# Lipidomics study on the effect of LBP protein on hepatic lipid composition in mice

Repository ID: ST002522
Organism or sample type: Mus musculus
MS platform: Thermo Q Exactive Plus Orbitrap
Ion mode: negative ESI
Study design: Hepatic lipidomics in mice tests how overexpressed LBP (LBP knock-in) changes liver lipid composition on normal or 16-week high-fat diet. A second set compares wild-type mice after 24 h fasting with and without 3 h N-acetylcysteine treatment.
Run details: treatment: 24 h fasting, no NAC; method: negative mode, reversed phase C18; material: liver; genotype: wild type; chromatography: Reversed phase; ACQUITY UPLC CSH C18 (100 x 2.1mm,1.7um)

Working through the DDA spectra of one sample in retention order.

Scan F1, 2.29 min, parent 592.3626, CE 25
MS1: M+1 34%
224.0690=82 C7H15NO5P-, 307.2641=1000 C20H35O2-, 532.3409=873 C27H51NO7P- (C2H4O2 lost)
Annotation: [M+HCOO]- of LPC 20:2, C28H54NO7P (rule-based lipid annotation).

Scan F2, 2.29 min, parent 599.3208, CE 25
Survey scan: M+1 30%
78.9577=10, 149.8266=11, 152.9949=128 C3H6O5P-, 241.0116=102 C6H10O8P-, 281.2489=10 C18H33O2-, 283.2640=189 C18H35O2-, 315.0486=96 C9H16O10P-, 419.2569=46 C21H40O6P-, 467.2976=19, 599.3212=1000 C27H52O12P- (precursor)
Annotation: Lipid: LPI 18:0 (C27H53O12P, [M-H]-).

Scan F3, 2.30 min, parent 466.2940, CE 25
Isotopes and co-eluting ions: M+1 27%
196.0374=78 C5H11NO5P-, 255.2329=139 C16H31O2-, 269.2485=1000 C17H33O2-
Annotation: LPE 17:0, C22H46NO7P, [M-H]-; lysophosphatidylethanolamine by its class-specific fragments.

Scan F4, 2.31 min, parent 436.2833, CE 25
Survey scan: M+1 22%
78.9579=38, 109.0674=8, 140.0109=63 C2H7NO4P-, 155.9512=8, 196.0375=193 C5H11NO5P-, 239.2378=57 C16H31O-, 375.2312=38 C19H36O5P- (C2H7NO lost), 436.2831=1000 C21H43NO6P- (precursor)
Annotation: The ion is C21H43NO6P-. Likely class: Glycerophospholipids.

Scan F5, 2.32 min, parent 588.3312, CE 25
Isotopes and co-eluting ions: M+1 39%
259.2425=46 C19H31-, 303.2328=1000 C20H31O2-, 452.2780=91 C21H43NO7P-, 528.3094=466 C27H47NO7P- (C2H4O2 lost)
Annotation: [M+HCOO]- of LPC 20:4, C28H50NO7P (rule-based lipid annotation). The chain is known only by its carbons and double bonds.

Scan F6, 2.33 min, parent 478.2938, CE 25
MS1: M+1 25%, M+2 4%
196.0374=99 C5H11NO5P-, 281.2484=1000 C18H33O2-, 478.2937=409 C23H45NO7P- (precursor)
Annotation: The ion is C23H45NO7P-. Likely class: Glycerophospholipids. Possibly formed in the source.

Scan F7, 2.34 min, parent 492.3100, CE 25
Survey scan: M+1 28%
210.0536=88 C6H13NO5P-, 281.2485=1000 C18H33O2-, 295.2640=346 C19H35O2-
Annotation: Ion C24H47NO7P-, likely [M-H]- of C24H48NO7P; structure open. Likely class: Glycerophospholipids.

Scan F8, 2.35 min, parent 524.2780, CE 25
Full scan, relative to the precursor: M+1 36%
196.0375=81 C5H11NO5P-, 214.0480=104 C5H13NO6P-, 229.1960=67 C17H25-, 283.2431=447 C21H31-, 327.2327=1000 C22H31O2-, 464.3138=121, 524.2770=262 C27H43NO7P- (precursor)
Annotation: LPE 22:6, C27H44NO7P, [M-H]-; lysophosphatidylethanolamine by its class-specific fragments. The chain is known only by its carbons and double bonds.
